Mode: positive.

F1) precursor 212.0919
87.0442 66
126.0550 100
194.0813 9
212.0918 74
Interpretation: Ion C10H14NO4+, likely [M+H]+ of C10H13NO4; structure open. Confidence 0.91. Retention time: 24 s.
Ranked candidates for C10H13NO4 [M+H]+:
- 4-(3-hydroxy-2-methyl-4-oxo-1-pyridinyl)butanoic acid, Cc1c(O)c(=O)ccn1CCCC(=O)O 0.12
- 4-[5-hydroxy-2-(hydroxymethyl)pyridin-1-ium-1-yl]butanoate, O=C([O-])CCC[n+]1cc(O)ccc1CO 0.04
- none of these 0.84
Peaks:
- 212.0918 = C10H14NO4+ (precursor)
- 194.0813 = C10H12NO3+ loss of H2O
- 126.0550 = C6H8NO2+ loss of C4H6O2
- 87.0442 = C4H7O2+ loss of C6H7NO2

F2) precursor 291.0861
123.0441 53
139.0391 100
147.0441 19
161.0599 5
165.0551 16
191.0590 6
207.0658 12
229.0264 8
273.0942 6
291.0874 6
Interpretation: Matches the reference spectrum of epicatechin. Formula C15H14O6, ion [M+H]+, structure Oc1cc(O)c2c(c1)OC(c1ccc(O)c(O)c1)C(O)C2. Could also be 3`,4,4`,5,7-Pentahydroxyflavan (Oc1cc(O)c2c(c1)OC(c1ccc(O)c(O)c1)CC2O). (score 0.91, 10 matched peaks). Retention time: 34 s.
Peaks:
- 291.0874 = C15H15O6+ (precursor)
- 207.0658 = C11H11O4+ loss of C4H4O2
- 165.0551 = C9H9O3+ loss of C6H6O3
- 161.0599 = C10H9O2+ loss of C5H6O4
- 147.0441 = C9H7O2+ loss of C6H8O4
- 139.0391 = C7H7O3+ loss of C8H8O3
- 123.0441 = C7H7O2+ loss of C8H8O4

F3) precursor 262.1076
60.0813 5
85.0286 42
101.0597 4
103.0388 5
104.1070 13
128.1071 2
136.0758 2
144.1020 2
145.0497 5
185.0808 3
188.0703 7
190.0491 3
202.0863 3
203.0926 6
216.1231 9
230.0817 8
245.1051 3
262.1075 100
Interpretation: Composition C14H16NO4+; not identified further. Confidence 0.92. Retention time: 27 s.
Peaks:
- 262.1075 = C14H16NO4+ (precursor)
- 230.0817 = C13H12NO3+ loss of CH4O
- 202.0863 = C12H12NO2+ loss of C2H4O2
- 190.0491 = C10H8NO3+ loss of C4H8O
- 188.0703 = C11H10NO2+ loss of C3H6O2
- 185.0808 = C9H13O4+ loss of C5H3N
- 145.0497 = C6H9O4+ loss of C8H7N
- 136.0758 = C8H10NO+ loss of C6H6O3
- 103.0388 = C4H7O3+ loss of C10H9NO
- 101.0597 = C5H9O2+ loss of C9H7NO2
- 85.0286 = C4H5O2+ loss of C10H11NO2
- 60.0813 = C3H10N+

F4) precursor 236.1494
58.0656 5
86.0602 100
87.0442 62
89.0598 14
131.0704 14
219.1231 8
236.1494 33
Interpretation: Composition C10H22NO5+; not identified further. Confidence 1.00. Retention time: 36 s.
Peaks:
- 236.1494 = C10H22NO5+ (precursor)
- 219.1231 = C10H19O5+ loss of NH3
- 131.0704 = C6H11O3+ loss of C4H11NO2
- 89.0598 = C4H9O2+ loss of C6H13NO3
- 87.0442 = C4H7O2+ loss of C6H15NO3
- 86.0602 = C4H8NO+ loss of C6H14O4
- 58.0656 = C3H8N+ loss of C7H14O5

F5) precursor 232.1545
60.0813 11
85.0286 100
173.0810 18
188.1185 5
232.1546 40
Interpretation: Composition C11H22NO4+; not identified further. Confidence 1.00. Retention time: 37 s.
Peaks:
- 232.1546 = C11H22NO4+ (precursor)
- 173.0810 = C8H13O4+ loss of C3H9N
- 85.0286 = C4H5O2+ loss of C7H17NO2
- 60.0813 = C3H10N+ loss of C8H12O4

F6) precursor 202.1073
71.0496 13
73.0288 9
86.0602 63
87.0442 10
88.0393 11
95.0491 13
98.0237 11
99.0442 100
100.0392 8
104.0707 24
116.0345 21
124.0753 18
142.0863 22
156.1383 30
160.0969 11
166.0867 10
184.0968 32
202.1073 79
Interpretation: Composition C9H16NO4+; not identified further. Confidence 1.00. Retention time: 34 s.
Peaks:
- 202.1073 = C9H16NO4+ (precursor)
- 184.0968 = C9H14NO3+ loss of H2O
- 166.0867 = C9H12NO2+ loss of 2 H2O
- 160.0969 = C7H14NO3+ loss of C2H2O
- 142.0863 = C7H12NO2+ loss of C2H4O2
- 124.0753 = C7H10NO+ loss of C2H6O3
- 116.0345 = C4H6NO3+ loss of C5H10O
- 104.0707 = C4H10NO2+ loss of C5H6O2
- 100.0392 = C4H6NO2+ loss of C5H10O2
- 99.0442 = C5H7O2+ loss of C4H9NO2
- 98.0237 = C4H4NO2+ loss of C5H12O2
- 95.0491 = C6H7O+ loss of C3H9NO3
- 88.0393 = C3H6NO2+ loss of C6H10O2
- 87.0442 = C4H7O2+ loss of C5H9NO2
- 86.0602 = C4H8NO+ loss of C5H8O3
- 73.0288 = C3H5O2+ loss of C6H11NO2
- 71.0496 = C4H7O+ loss of C5H9NO3

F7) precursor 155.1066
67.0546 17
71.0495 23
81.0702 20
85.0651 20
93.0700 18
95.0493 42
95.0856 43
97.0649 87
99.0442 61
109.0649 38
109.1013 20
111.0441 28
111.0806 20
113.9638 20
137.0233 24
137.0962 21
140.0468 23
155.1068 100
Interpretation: Ion C9H15O2+, likely [M+H]+ of C9H14O2; structure open. Confidence 0.84. Retention time: 46 s.
Peaks:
- 155.1068 = C9H15O2+ (precursor)
- 137.0962 = C9H13O+ loss of H2O
- 111.0806 = C7H11O+ loss of C2H4O
- 111.0441 = C6H7O2+ loss of C3H8
- 109.1013 = C8H13+ loss of CH2O2
- 109.0649 = C7H9O+ loss of C2H6O
- 99.0442 = C5H7O2+ loss of C4H8
- 97.0649 = C6H9O+ loss of C3H6O
- 95.0856 = C7H11+ loss of C2H4O2
- 95.0493 = C6H7O+ loss of C3H8O
- 93.0700 = C7H9+ loss of C2H6O2
- 85.0651 = C5H9O+ loss of C4H6O
- 81.0702 = C6H9+ loss of C3H6O2
- 71.0495 = C4H7O+ loss of C5H8O
- 67.0546 = C5H7+ loss of C4H8O2

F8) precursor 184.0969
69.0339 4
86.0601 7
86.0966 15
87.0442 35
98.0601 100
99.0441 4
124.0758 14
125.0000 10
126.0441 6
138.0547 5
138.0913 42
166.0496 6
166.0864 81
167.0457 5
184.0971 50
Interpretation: Composition C9H14NO3+; not identified further. Confidence 1.00. Retention time: 34 s.
Peaks:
- 184.0971 = C9H14NO3+ (precursor)
- 166.0864 = C9H12NO2+ loss of H2O
- 138.0913 = C8H12NO+ loss of CH2O2
- 138.0547 = C7H8NO2+ loss of C2H6O
- 124.0758 = C7H10NO+ loss of C2H4O2
- 99.0441 = C5H7O2+ loss of C4H7NO
- 98.0601 = C5H8NO+ loss of C4H6O2
- 87.0442 = C4H7O2+ loss of C5H7NO
- 86.0966 = C5H12N+ loss of C4H2O3
- 86.0601 = C4H8NO+ loss of C5H6O2
- 69.0339 = C4H5O+ loss of C5H9NO2

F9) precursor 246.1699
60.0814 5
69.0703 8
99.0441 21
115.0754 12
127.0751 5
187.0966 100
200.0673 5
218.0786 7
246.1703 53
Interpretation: Tentative composition C12H24NO4+. Confidence 0.90. Retention time: 53 s.
Peaks:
- 246.1703 = C12H24NO4+ (precursor)
- 187.0966 = C9H15O4+ loss of C3H9N
- 127.0751 = C7H11O2+ loss of C5H13NO2
- 115.0754 = C6H11O2+ loss of C6H13NO2
- 99.0441 = C5H7O2+ loss of C7H17NO2
- 69.0703 = C5H9+ loss of C7H15NO4
- 60.0814 = C3H10N+ loss of C9H14O4

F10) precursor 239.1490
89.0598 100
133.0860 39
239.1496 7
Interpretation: Composition C10H23O6+; not identified further. Likely class: Organooxygen compounds. Possibly formed in the source. Confidence 1.00. Retention time: 55 s.
Peaks:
- 239.1496 = C10H23O6+ (precursor)
- 133.0860 = C6H13O3+ loss of C4H10O3
- 89.0598 = C4H9O2+ loss of C6H14O4

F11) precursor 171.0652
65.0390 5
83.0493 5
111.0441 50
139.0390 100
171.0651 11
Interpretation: Ion C8H11O4+, likely [M+H]+ of C8H10O4; structure open. Confidence 0.93. Retention time: 50 s.
Peaks:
- 171.0651 = C8H11O4+ (precursor)
- 139.0390 = C7H7O3+ loss of CH4O
- 111.0441 = C6H7O2+ loss of C2H4O2
- 83.0493 = C5H7O+ loss of C3H4O3
- 65.0390 = C5H5+ loss of C3H6O4

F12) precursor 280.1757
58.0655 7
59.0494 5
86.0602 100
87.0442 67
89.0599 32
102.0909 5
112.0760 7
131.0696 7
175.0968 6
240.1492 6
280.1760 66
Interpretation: Composition C12H26NO6+; not identified further. Confidence 0.96. Retention time: 53 s.
Peaks:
- 280.1760 = C12H26NO6+ (precursor)
- 175.0968 = C8H15O4+ loss of C4H11NO2
- 131.0696 = C6H11O3+ loss of C6H15NO3
- 112.0760 = C6H10NO+ loss of C6H16O5
- 102.0909 = C5H12NO+ loss of C7H14O5
- 89.0599 = C4H9O2+ loss of C8H17NO4
- 87.0442 = C4H7O2+ loss of C8H19NO4
- 86.0602 = C4H8NO+ loss of C8H18O5
- 59.0494 = C3H7O+
- 58.0655 = C3H8N+

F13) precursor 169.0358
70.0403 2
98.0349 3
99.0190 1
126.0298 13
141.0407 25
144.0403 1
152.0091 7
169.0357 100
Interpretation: Putatively Uric acid (C5H4N4O3, [M+H]+): O=c1[nH]c(=O)c2[nH]c(=O)[nH]c2[nH]1. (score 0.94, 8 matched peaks). Retention time: 21 s.
Peaks:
- 169.0357 = C5H5N4O3+ (precursor)
- 141.0407 = C4H5N4O2+ loss of CO
- 126.0298 = C4H4N3O2+ loss of HNCO
- 99.0190 = C3H3N2O2+ loss of C2H2N2O
- 98.0349 = C3H4N3O+ loss of C2HNO2

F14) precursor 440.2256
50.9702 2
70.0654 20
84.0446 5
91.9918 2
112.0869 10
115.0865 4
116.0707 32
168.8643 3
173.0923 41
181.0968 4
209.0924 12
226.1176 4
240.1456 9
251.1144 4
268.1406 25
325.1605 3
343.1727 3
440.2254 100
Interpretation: Ion C18H30N7O6+, likely [M+H]+ of C18H29N7O6; structure open. Confidence 0.98. Retention time: 25 s.
Ranked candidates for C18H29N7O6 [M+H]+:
- N=C(N)NCCCC(NC(=O)C1CCC(=O)N1)C(=O)NCC(=O)N1CCCC1C(=O)O (in silico) 0.21
- none of these 0.79
Peaks:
- 440.2254 = C18H30N7O6+ (precursor)
- 343.1727 = C13H23N6O5+ loss of C5H7NO
- 268.1406 = C11H18N5O3+ loss of C7H12N2O3
- 251.1144 = C11H15N4O3+ loss of C7H15N3O3
- 240.1456 = C10H18N5O2+
- 226.1176 = C8H14N6O2+•
- 209.0924 = C10H13N2O3+
- 181.0968 = C9H13N2O2+
- 173.0923 = C7H13N2O3+
- 116.0707 = C5H10NO2+
- 115.0865 = C5H11N2O+
- 112.0869 = C5H10N3+
- 84.0446 = C4H6NO+
- 70.0654 = C4H8N+

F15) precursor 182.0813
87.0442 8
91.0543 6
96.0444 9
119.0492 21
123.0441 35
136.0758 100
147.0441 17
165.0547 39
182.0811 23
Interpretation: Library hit: Tyrosine; C9H11NO3; [M+H]+; NC(Cc1ccc(O)cc1)C(=O)O. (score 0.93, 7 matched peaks). Retention time: 23 s.
Peaks:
- 182.0811 = C9H12NO3+ (precursor)
- 165.0547 = C9H9O3+ loss of NH3
- 147.0441 = C9H7O2+ loss of H2O + NH3
- 136.0758 = C8H10NO+ loss of CH2O2
- 123.0441 = C7H7O2+ loss of C2H5NO
- 119.0492 = C8H7O+ loss of CH5NO2
- 91.0543 = C7H7+ loss of C2H5NO3

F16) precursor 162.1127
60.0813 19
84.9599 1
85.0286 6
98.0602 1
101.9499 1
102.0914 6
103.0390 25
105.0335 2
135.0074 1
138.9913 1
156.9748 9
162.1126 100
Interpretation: Composition C7H16NO3+; not identified further. Confidence 1.00. Retention time: 18 s.
Peaks:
- 162.1126 = C7H16NO3+ (precursor)
- 103.0390 = C4H7O3+ loss of C3H9N
- 102.0914 = C5H12NO+ loss of C2H4O2
- 98.0602 = C5H8NO+ loss of C2H8O2
- 85.0286 = C4H5O2+ loss of C3H11NO
- 60.0813 = C3H10N+ loss of C4H6O3

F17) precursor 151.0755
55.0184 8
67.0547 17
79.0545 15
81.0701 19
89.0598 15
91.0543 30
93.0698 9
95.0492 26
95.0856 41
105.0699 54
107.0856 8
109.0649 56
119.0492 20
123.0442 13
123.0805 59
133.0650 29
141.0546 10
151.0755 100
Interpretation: Composition C9H11O2+; not identified further. Confidence 1.00. Retention time: 42 s.
Peaks:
- 151.0755 = C9H11O2+ (precursor)
- 133.0650 = C9H9O+ loss of H2O
- 123.0805 = C8H11O+ loss of CO
- 123.0442 = C7H7O2+ loss of C2H4
- 119.0492 = C8H7O+ loss of CH4O
- 109.0649 = C7H9O+ loss of C2H2O
- 107.0856 = C8H11+ loss of CO2
- 105.0699 = C8H9+ loss of CH2O2
- 95.0856 = C7H11+ loss of C2O2
- 95.0492 = C6H7O+ loss of C3H4O
- 93.0698 = C7H9+ loss of C2H2O2
- 91.0543 = C7H7+ loss of C2H4O2
- 81.0701 = C6H9+ loss of C3H2O2
- 79.0545 = C6H7+ loss of C3H4O2
- 67.0547 = C5H7+ loss of C4H4O2
- 55.0184 = C3H3O+ loss of C6H8O

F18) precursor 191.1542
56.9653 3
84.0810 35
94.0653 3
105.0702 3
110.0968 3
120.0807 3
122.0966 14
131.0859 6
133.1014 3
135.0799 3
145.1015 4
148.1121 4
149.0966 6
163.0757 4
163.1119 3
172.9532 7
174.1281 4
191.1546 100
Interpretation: Composition C12H19N2+; not identified further. Confidence 0.99. Retention time: 54 s.
Peaks:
- 191.1546 = C12H19N2+ (precursor)
- 174.1281 = C12H16N+ loss of NH3
- 148.1121 = C10H14N+ loss of C2H5N
- 145.1015 = C11H13+ loss of CH6N2
- 133.1014 = C10H13+ loss of C2H6N2
- 131.0859 = C10H11+ loss of C2H8N2
- 122.0966 = C8H12N+ loss of C4H7N
- 120.0807 = C8H10N+ loss of C4H9N
- 110.0968 = C7H12N+ loss of C5H7N
- 105.0702 = C8H9+ loss of C4H10N2
- 94.0653 = C6H8N+ loss of C6H11N
- 84.0810 = C5H10N+ loss of C7H9N

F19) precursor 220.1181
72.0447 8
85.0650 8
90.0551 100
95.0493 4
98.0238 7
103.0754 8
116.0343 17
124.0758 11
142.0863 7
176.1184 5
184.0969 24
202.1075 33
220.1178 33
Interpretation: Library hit: pantothenic acid; C9H17NO5; [M+H]+; CC(C)(CO)C(O)C(=O)NCCC(=O)O. No standard was run, so an isomer is possible. Retention time: 30 s.
Peaks:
- 220.1178 = C9H18NO5+ (precursor)
- 202.1075 = C9H16NO4+ loss of H2O
- 184.0969 = C9H14NO3+ loss of 2 H2O
- 142.0863 = C7H12NO2+ loss of C2H6O3
- 124.0758 = C7H10NO+ loss of C2H8O4
- 116.0343 = C4H6NO3+ from *C(=O)NCCC(=O)O
- 103.0754 = C5H11O2+ from *C(O)C(C)(C)CO
- 98.0238 = C4H4NO2+ loss of C5H14O3
- 95.0493 = C6H7O+ loss of C3H11NO4
- 90.0551 = C3H8NO2+ loss of C6H10O3
- 85.0650 = C5H9O+ loss of C4H9NO4
- 72.0447 = C3H6NO+ loss of C6H12O4

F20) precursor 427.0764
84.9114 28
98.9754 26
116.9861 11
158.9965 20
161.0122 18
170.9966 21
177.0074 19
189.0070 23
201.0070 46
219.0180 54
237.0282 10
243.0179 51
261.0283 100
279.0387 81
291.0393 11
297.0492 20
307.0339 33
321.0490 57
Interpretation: No annotation. Retention time: 20 s.

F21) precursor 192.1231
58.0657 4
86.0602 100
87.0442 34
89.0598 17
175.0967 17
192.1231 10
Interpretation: Composition C8H18NO4+; not identified further. Confidence 1.00. Retention time: 28 s.
Peaks:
- 192.1231 = C8H18NO4+ (precursor)
- 175.0967 = C8H15O4+ loss of NH3
- 89.0598 = C4H9O2+ loss of C4H9NO2
- 87.0442 = C4H7O2+ loss of C4H11NO2
- 86.0602 = C4H8NO+ loss of C4H10O3
- 58.0657 = C3H8N+ loss of C5H10O4

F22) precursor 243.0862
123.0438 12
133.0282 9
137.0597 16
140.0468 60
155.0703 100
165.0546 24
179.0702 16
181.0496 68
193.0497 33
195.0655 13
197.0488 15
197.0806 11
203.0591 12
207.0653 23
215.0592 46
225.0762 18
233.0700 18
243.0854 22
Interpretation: Ion C11H15O6+, likely [M+H]+ of C11H14O6; structure open. Confidence 0.99. Retention time: 53 s.
Ranked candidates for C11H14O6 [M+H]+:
- 2,3-dihydroxy-1-(4-hydroxy-3,5-dimethoxyphenyl)propan-1-one, COc1cc(C(=O)C(O)CO)cc(OC)c1O 0.48
- methyl 2-hydroxy-2-(4-hydroxy-3,5-dimethoxyphenyl)acetate, COC(=O)C(O)c1cc(OC)c(O)c(OC)c1 0.04
- none of these 0.48
Peaks:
- 243.0854 = C11H15O6+ (precursor)
- 225.0762 = C11H13O5+ loss of H2O
- 207.0653 = C11H11O4+ loss of 2 H2O
- 197.0806 = C10H13O4+ loss of CH2O2
- 195.0655 = C10H11O4+ loss of CH4O2
- 193.0497 = C10H9O4+ loss of CH6O2
- 181.0496 = C9H9O4+ loss of C2H6O2
- 179.0702 = C10H11O3+ loss of CH2O2 + H2O
- 165.0546 = C9H9O3+ loss of C2H6O3
- 155.0703 = C8H11O3+ loss of C3H4O3
- 140.0468 = C7H8O3+•
- 137.0597 = C8H9O2+ loss of C3H6O4
- 133.0282 = C8H5O2+ loss of C3H10O4
- 123.0438 = C7H7O2+ loss of C4H8O4

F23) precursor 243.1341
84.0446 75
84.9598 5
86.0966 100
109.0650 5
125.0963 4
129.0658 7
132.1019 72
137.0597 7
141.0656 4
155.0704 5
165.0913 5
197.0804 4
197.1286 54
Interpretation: Ion C11H19N2O4+, likely [M+H]+ of C11H18N2O4; structure open. Likely class: Carboxylic acids and derivatives. Confidence 0.89. Retention time: 37 s.
Ranked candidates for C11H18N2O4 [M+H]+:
- Pyroglutamylleucine, CC(C)CC(NC(=O)C1CCC(=O)N1)C(=O)O 0.13
- CC(C)CC1NC(=O)C(CCC(=O)O)NC1=O 0.03
- none of these 0.84
Peaks:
- 197.1286 = C10H17N2O2+ loss of CH2O2
- 197.0804 = C10H13O4+ loss of CH6N2
- 165.0913 = C10H13O2+ loss of CH6N2O2
- 155.0704 = C8H11O3+ loss of C3H8N2O
- 141.0656 = C6H9N2O2+ loss of C5H10O2
- 137.0597 = C8H9O2+ loss of C3H10N2O2
- 132.1019 = C6H14NO2+ loss of C5H5NO2
- 129.0658 = C5H9N2O2+ loss of C6H10O2
- 125.0963 = C8H13O+ loss of C3H6N2O3
- 109.0650 = C7H9O+ loss of C4H10N2O3
- 86.0966 = C5H12N+ loss of C6H7NO4
- 84.0446 = C4H6NO+ loss of C7H13NO3

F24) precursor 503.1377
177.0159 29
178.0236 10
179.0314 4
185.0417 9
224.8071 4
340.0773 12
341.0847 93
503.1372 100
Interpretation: Ion C19H28NaO14+, likely [M+Na]+ of C19H28O14; structure open. Confidence 0.98. Retention time: 25 s.
Ranked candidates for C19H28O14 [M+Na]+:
- COc1cc(O)cc(OC2OC(CO)C(O)C(O)C2O)c1OC1OC(CO)C(O)C(O)C1O (in silico) 0.11
- COc1c(OC2OC(CO)C(O)C(O)C2O)ccc(OC2OC(CO)C(O)C(O)C2O)c1O (in silico) 0.04
- COc1cc(OC2OC(CO)C(O)C(O)C2O)cc(O)c1OC1OC(CO)C(O)C(O)C1O (in silico) 0.04
- none of these 0.81
Peaks:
- 503.1372 = C19H28NaO14+ (precursor)
- 341.0847 = C13H18NaO9+ loss of C6H10O5
- 340.0773 = C13H17NaO9+•
- 185.0417 = C6H10NaO5+
- 179.0314 = C7H8NaO4+
- 178.0236 = C7H7NaO4+•
- 177.0159 = C7H6NaO4+

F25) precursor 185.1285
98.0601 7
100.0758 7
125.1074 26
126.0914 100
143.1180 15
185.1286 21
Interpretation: Composition C9H17N2O2+; not identified further. Confidence 1.00. Retention time: 34 s.
Peaks:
- 185.1286 = C9H17N2O2+ (precursor)
- 143.1180 = C7H15N2O+ loss of C2H2O
- 126.0914 = C7H12NO+ loss of C2H5NO
- 125.1074 = C7H13N2+ loss of C2H4O2
- 100.0758 = C5H10NO+ loss of C4H7NO
- 98.0601 = C5H8NO+ loss of C4H9NO

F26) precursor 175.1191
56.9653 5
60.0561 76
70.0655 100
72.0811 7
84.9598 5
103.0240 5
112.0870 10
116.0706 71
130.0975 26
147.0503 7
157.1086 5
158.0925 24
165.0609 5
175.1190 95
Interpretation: Neutral formula C6H14N4O2 ([M+H]+); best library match Arginine, SMILES N=C(N)NCCCC(N)C(=O)O. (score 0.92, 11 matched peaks). Retention time: 21 s.
Peaks:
- 175.1190 = C6H15N4O2+ (precursor)
- 158.0925 = C6H12N3O2+ loss of NH3
- 157.1086 = C6H13N4O+ loss of H2O
- 130.0975 = C5H12N3O+ loss of CH3NO
- 116.0706 = C5H10NO2+ from *CCCC(N)C(=O)O
- 112.0870 = C5H10N3+ loss of CH5NO2
- 72.0811 = C4H10N+ loss of C2H5N3O2
- 70.0655 = C4H8N+ loss of C2H7N3O2

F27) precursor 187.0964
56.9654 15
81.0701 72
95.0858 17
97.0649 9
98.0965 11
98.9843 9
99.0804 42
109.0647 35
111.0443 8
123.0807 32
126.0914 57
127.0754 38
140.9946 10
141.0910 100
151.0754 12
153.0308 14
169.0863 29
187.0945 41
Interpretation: Ion C9H15O4+, likely [M+H]+ of C9H14O4; structure open. Confidence 0.92. Retention time: 41 s.
Peaks:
- 187.0945 = C9H15O4+ (precursor)
- 169.0863 = C9H13O3+ loss of H2O
- 151.0754 = C9H11O2+ loss of 2 H2O
- 141.0910 = C8H13O2+ loss of CH2O2
- 127.0754 = C7H11O2+ loss of C2H4O2
- 123.0807 = C8H11O+ loss of CH2O2 + H2O
- 111.0443 = C6H7O2+ loss of C3H8O2
- 109.0647 = C7H9O+ loss of C2H6O3
- 99.0804 = C6H11O+ loss of C3H4O3
- 97.0649 = C6H9O+ loss of C3H6O3
- 95.0858 = C7H11+ loss of C2H4O4
- 81.0701 = C6H9+ loss of C3H6O4

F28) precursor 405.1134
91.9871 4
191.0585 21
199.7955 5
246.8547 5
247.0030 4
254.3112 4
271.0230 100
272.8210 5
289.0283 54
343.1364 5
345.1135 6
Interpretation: Not annotated. Retention time: 35 s.

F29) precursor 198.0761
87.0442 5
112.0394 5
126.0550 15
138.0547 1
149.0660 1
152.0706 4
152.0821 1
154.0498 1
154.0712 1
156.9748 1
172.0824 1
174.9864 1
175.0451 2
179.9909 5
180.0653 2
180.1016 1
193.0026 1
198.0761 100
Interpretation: Composition C9H12NO4+; not identified further. Confidence 0.99. Retention time: 24 s.
Peaks:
- 198.0761 = C9H12NO4+ (precursor)
- 180.0653 = C9H10NO3+ loss of H2O
- 154.0498 = C7H8NO3+ loss of C2H4O
- 152.0706 = C8H10NO2+ loss of CH2O2
- 138.0547 = C7H8NO2+ loss of C2H4O2
- 126.0550 = C6H8NO2+ loss of C3H4O2
- 112.0394 = C5H6NO2+ loss of C4H6O2
- 87.0442 = C4H7O2+ loss of C5H5NO2

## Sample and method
Sample origin: Homo sapiens
Instrument: Q Exactive
Preparation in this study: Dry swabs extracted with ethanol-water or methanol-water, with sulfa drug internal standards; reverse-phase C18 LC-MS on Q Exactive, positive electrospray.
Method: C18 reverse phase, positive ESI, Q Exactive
Time: day 16
Clinical group: Staphylococcus aureus device infection
Treatment: bacteriophage therapy with antibiotics
Extract: methanol-water (4:1)
Material: saliva swab
Project: Bacteriophage
